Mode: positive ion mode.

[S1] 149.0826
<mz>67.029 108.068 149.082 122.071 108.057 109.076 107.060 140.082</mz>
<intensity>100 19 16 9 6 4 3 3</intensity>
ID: Assigned ions: 122.071 C6H8N3+, 67.029 C3H3N2+. Composition C7H9N4+; not identified further. Estimated probability 1.00. RT = 596 s.
Candidates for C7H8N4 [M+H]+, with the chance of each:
(2,6-dimethylpyrimidin-4-yl)cyanamide, Cc1cc(NC#N)nc(C)n1 (44%)
(4,6-Dimethylpyrimidin-2-yl)cyanamide, Cc1cc(C)nc(NC#N)n1 (12%)
5,7-dimethyl-[1,2,4]triazolo[1,5-a]pyrimidine, Cc1cc(C)n2ncnc2n1 (9%)
not listed (35%)

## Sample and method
Species: Mus musculus
Instrument: Q Exactive
Study: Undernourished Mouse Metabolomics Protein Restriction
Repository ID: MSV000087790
